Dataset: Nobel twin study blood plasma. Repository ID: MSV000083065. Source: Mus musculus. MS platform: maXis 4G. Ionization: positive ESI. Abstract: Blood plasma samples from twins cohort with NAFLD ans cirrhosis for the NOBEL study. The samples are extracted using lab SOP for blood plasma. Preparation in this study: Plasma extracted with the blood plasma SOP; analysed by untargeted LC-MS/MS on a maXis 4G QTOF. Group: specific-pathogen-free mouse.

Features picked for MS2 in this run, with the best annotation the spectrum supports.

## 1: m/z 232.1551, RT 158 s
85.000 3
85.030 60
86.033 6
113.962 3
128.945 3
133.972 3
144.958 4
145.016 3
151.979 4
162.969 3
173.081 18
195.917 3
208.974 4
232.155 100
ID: Ion formula C11H22NO4+; adduct and structure open. (p = 0.99).
Peaks: 232.155 C11H22NO4+ precursor | 85.030 C4H5O2+

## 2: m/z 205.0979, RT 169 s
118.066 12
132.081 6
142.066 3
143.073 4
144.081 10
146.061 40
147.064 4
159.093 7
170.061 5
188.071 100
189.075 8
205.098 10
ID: [M+H]+, C11H12N2O2, C(c1c[nH]c2ccccc12)C(N)C(=O)O, Tryptophan [level 2] Alternative with the same formula: O=C(O)CNCc1c[nH]c2ccccc12.
Peaks: 205.098 C11H13N2O2+ precursor | 188.071 C11H10NO2+ | 170.061 C11H8NO+ | 159.093 C10H11N2+ | 146.061 C9H8NO+ | 144.081 C10H10N+ | 142.066 C10H8N+ | 132.081 C9H10N+ | 118.066 C8H8N+

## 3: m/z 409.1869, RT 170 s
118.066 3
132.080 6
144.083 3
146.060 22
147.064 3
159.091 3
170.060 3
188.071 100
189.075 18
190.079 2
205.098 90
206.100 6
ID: Ion formula C22H25N4O4+; adduct and structure open. (p = 0.99).
Peaks: 205.098 C11H13N2O2+ | 188.071 C11H10NO2+ | 146.060 C9H8NO+

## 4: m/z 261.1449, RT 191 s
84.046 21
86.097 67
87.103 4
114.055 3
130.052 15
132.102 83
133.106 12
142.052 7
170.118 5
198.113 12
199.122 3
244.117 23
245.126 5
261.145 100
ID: Putatively gamma-Glutamylleucine (C11H20N2O5, [M+H]+): CC(C)CC(N=C(O)CCC(N)C(=O)O)C(=O)O No standard was run, so an isomer is possible.
Peaks: 261.145 C11H21N2O5+ precursor | 198.113 C10H16NO3+ | 170.118 C9H16NO2+ | 132.102 C6H14NO2+ | 86.097 C5H12N+ | 84.046 C4H6NO+

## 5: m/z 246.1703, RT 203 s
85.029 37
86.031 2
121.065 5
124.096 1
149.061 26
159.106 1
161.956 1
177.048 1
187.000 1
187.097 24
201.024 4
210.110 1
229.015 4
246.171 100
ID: Ion formula C12H24NO4+; adduct and structure open. (p = 0.98).
Peaks: 246.171 C12H24NO4+ precursor | 187.097 C9H15O4+ | 121.065 C8H9O+ | 85.029 C4H5O2+

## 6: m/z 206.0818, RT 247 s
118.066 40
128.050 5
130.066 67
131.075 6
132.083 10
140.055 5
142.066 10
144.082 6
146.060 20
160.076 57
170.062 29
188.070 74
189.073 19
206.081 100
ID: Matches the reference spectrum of Indolelactic acid. Formula C11H11NO3, ion [M+H]+, structure O=C(O)C(O)Cc1c[nH]c2ccccc12. Stereochemistry is not determined.
Peaks: 206.081 C11H12NO3+ precursor | 170.062 C11H8NO+ | 160.076 C10H10NO+ | 146.060 C9H8NO+ | 144.082 C10H10N+ | 142.066 C10H8N+ | 130.066 C9H8N+ indolylmethyl (quinolinium) | 118.066 C8H8N+ from *c1c[nH]c2ccccc12

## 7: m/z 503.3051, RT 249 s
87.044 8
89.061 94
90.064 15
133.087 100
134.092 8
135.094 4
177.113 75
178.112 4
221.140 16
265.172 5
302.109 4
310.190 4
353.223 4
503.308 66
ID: [M+H]+ of undecaethylene glycol (C22H46O12); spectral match. OCCOCCOCCOCCOCCOCCOCCOCCOCCOCCOCCO A positional isomer or stereoisomer could give the same spectrum.
Peaks: 503.308 C22H47O12+ precursor | 221.140 C10H21O5+ from *CCOCCOCCOCCOCCO | 177.113 C8H17O4+ from *CCOCCOCCOCCO | 133.087 C6H13O3+ from *CCOCCOCCO | 89.061 C4H9O2+ from *CCOCCO | 87.044 C4H7O2+

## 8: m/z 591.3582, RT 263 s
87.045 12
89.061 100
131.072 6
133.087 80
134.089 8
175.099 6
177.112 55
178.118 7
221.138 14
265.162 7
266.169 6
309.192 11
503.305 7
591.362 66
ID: Tentative: HO-PEG13-OH (C26H54O14, [M+H]+), OCCOCCOCCOCCOCCOCCOCCOCCOCCOCCOCCOCCOCCO, or a close isomer.
Peaks: 591.362 C26H55O14+ precursor | 177.112 C8H17O4+ | 133.087 C6H13O3+ | 131.072 C6H11O3+ | 89.061 C4H9O2+ | 87.045 C4H7O2+

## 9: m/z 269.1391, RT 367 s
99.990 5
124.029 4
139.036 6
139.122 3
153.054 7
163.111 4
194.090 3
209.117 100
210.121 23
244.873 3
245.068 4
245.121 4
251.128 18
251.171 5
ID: Ion formula C14H21O5+; adduct and structure open. This ion alone may not settle the call. (p = 0.93).
Peaks: 251.128 C14H19O4+ | 209.117 C12H17O3+

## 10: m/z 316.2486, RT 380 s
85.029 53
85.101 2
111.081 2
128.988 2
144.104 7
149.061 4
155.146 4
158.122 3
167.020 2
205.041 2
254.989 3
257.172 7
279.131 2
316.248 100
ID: Ion formula C17H34NO4+; adduct and structure open. (p = 1.00).
Peaks: 316.248 C17H34NO4+ precursor | 149.061 C9H9O2+ | 144.104 C7H14NO2+ | 111.081 C7H11O+ | 85.101 C6H13+ | 85.029 C4H5O2+

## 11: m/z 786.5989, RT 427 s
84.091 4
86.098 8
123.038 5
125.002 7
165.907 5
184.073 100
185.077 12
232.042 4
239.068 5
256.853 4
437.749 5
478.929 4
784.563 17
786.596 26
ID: Level 3: PC 36:2 | C44H84NO8P | [M+H]+.
Peaks: 786.596 C44H85NO8P+ precursor | 239.068 C8H16O6P+ | 184.073 C5H15NO4P+

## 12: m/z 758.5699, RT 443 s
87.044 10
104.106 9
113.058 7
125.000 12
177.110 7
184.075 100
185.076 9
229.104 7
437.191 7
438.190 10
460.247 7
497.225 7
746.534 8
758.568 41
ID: [M+H]+ of PC 34:2, C42H80NO8P (rule-based lipid annotation). Only the total of carbons and double bonds is known.
Peaks: 758.568 C42H81NO8P+ precursor | 460.247 C22H39NO7P+ | 229.104 C18H13+ | 184.075 C5H15NO4P+ | 125.000 C2H6O4P+ | 87.044 C4H7O2+

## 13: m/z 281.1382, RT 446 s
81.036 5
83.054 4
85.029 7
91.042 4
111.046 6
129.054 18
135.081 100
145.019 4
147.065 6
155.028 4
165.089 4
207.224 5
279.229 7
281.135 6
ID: Ion formula C15H21O5+; adduct and structure open. (p = 0.95).
Peaks: 147.065 C6H11O4+ | 135.081 C9H11O+ | 111.046 C6H7O2+ | 85.029 C4H5O2+

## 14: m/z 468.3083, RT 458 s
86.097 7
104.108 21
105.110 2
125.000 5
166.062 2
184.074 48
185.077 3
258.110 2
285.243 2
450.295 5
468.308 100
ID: Fragments are those of a lysophosphatidylcholine. Mass fits LPC 14:0, C22H46NO7P, as [M+H]+. Branching and the place of the chain on the backbone are not determined.
Peaks: 468.308 C22H47NO7P+ precursor | 285.243 C17H33O3+ | 184.074 C5H15NO4P+ | 125.000 C2H6O4P+ | 104.108 C5H14NO+ | 86.097 C5H12N+

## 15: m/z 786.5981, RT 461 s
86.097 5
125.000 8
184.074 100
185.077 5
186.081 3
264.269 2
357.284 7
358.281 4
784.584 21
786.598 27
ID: Level 3: PC 36:2 | C44H84NO8P | [M+H]+.
Peaks: 786.598 C44H85NO8P+ precursor | 184.074 C5H15NO4P+ | 125.000 C2H6O4P+ | 86.097 C5H12N+

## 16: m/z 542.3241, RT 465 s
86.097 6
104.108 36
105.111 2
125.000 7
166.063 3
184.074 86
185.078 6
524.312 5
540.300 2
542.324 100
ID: [M+H]+ of LPC 20:5, C28H48NO7P (rule-based lipid annotation). The chain is known only by its carbons and double bonds.
Peaks: 542.324 C28H49NO7P+ precursor | 184.074 C5H15NO4P+ | 125.000 C2H6O4P+ | 104.108 C5H14NO+ | 86.097 C5H12N+

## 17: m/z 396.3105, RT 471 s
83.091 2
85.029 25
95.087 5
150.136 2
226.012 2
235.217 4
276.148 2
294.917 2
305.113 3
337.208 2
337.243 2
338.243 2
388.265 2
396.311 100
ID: Ion formula C23H42NO4+; adduct and structure open. Likely class: Fatty Acyls. (p = 0.95).
Peaks: 396.311 C23H42NO4+ precursor | 95.087 C7H11+ | 85.029 C4H5O2+

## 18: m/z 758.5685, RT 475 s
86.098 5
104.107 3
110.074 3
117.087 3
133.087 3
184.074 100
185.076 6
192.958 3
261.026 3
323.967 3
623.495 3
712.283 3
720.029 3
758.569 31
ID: Lipid: PC 34:2 (C42H80NO8P, [M+H]+).
Peaks: 758.569 C42H81NO8P+ precursor | 184.074 C5H15NO4P+ | 86.098 C5H12N+

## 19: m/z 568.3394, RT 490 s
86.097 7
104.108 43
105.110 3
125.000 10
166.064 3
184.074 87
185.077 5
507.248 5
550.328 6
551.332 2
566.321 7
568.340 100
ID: LPC 22:6, C30H50NO7P, [M+H]+; lysophosphatidylcholine by its class-specific fragments. The chain is known only by its carbons and double bonds.
Peaks: 568.340 C30H51NO7P+ precursor | 184.074 C5H15NO4P+ | 125.000 C2H6O4P+ | 104.108 C5H14NO+ | 86.097 C5H12N+

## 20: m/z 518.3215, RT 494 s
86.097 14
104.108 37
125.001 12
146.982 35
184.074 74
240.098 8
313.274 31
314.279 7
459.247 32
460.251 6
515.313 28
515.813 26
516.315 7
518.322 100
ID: Ion formula C24H50NNaO7P+; adduct and structure open. (p = 1.00).
Peaks: 313.274 C19H37O3+ | 146.982 C2H5NaO4P+ | 104.108 C5H14NO+ | 86.097 C5H12N+

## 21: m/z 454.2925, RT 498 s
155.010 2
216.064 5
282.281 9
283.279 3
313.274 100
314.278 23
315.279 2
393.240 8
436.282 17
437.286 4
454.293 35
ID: Fragments are those of a lysophosphatidylethanolamine. Mass fits LPE 16:0, C21H44NO7P, as [M+H]+.
Peaks: 454.293 C21H45NO7P+ precursor | 393.240 C19H38O6P+ | 313.274 C19H37O3+ | 282.281 C18H36NO+ | 216.064 C5H15NO6P+

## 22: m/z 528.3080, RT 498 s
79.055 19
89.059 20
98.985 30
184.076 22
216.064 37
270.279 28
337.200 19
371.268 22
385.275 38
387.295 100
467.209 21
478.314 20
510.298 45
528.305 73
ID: Formula only (level 4): ion C27H47NO7P+; adduct uncertain.
Peaks: 270.279 C17H36NO+ | 216.064 C5H15NO6P+ | 98.985 H4O4P+ | 79.055 C6H7+

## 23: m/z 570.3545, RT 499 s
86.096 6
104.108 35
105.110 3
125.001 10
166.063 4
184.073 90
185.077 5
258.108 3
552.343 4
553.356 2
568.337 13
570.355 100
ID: Level 3: LPC 22:5 | C30H52NO7P | [M+H]+. Double-bond position and branching are not determined.
Peaks: 570.355 C30H53NO7P+ precursor | 184.073 C5H15NO4P+ | 166.063 C5H13NO3P+ | 125.001 C2H6O4P+ | 104.108 C5H14NO+

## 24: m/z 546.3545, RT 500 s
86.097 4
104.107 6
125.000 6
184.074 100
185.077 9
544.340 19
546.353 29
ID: [M+H]+ of LPC 20:3, C28H52NO7P (rule-based lipid annotation). The chain is known only by its carbons and double bonds.
Peaks: 546.353 C28H53NO7P+ precursor | 184.074 C5H15NO4P+ | 125.000 C2H6O4P+ | 104.107 C5H14NO+

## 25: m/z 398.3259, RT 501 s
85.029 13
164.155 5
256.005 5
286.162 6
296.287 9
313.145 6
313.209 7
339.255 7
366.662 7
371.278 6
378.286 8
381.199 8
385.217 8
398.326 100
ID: Level 3: CAR 16:1 | C23H43NO4 | [M+H]+.
Peaks: 398.326 C23H44NO4+ precursor | 339.255 C20H35O4+ | 85.029 C4H5O2+

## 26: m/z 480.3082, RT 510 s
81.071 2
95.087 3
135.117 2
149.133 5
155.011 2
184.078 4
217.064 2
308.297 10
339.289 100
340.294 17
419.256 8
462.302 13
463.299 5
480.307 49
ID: [M+H]+ of LPE 18:1, C23H46NO7P (rule-based lipid annotation). Double-bond position and branching are not determined.
Peaks: 480.307 C23H47NO7P+ precursor | 462.302 C23H45NO6P+ | 419.256 C21H40O6P+ | 339.289 C21H39O3+ | 308.297 C20H38NO+ | 149.133 C11H17+

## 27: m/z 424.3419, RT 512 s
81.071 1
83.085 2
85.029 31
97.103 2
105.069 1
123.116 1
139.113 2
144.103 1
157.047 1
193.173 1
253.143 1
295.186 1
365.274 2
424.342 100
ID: Fragments are those of a acylcarnitine. Mass fits CAR 18:2, C25H45NO4, as [M+H]+.
Peaks: 424.342 C25H46NO4+ precursor | 144.103 C7H14NO2+ | 139.113 C9H15O+ | 85.029 C4H5O2+ | 81.071 C6H9+

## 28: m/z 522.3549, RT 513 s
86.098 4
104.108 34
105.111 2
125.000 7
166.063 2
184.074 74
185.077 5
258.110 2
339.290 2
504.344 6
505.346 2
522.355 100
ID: Level 3: LPC 18:1 | C26H52NO7P | [M+H]+. The chain is known only by its carbons and double bonds.
Peaks: 522.355 C26H53NO7P+ precursor | 184.074 C5H15NO4P+ | 125.000 C2H6O4P+ | 104.108 C5H14NO+ | 86.098 C5H12N+

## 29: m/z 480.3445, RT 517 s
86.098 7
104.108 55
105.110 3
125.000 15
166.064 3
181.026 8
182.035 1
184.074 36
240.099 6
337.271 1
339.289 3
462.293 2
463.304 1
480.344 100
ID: Ion C24H51NO6P+, likely [M+H]+ of C24H50NO6P; structure open. Likely class: Glycerophospholipids. (p = 0.97).
Peaks: 480.344 C24H51NO6P+ precursor | 184.074 C5H15NO4P+ | 181.026 C5H10O5P+ | 166.064 C5H13NO3P+ | 125.000 C2H6O4P+ | 104.108 C5H14NO+

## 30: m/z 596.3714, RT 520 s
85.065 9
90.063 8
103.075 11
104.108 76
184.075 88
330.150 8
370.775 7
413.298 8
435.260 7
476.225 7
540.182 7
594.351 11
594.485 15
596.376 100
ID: Level 3: LPC 24:6 | C32H54NO7P | [M+H]+. Double-bond position and branching are not determined.
Peaks: 596.376 C32H55NO7P+ precursor | 184.075 C5H15NO4P+ | 104.108 C5H14NO+ | 85.065 C5H9O+
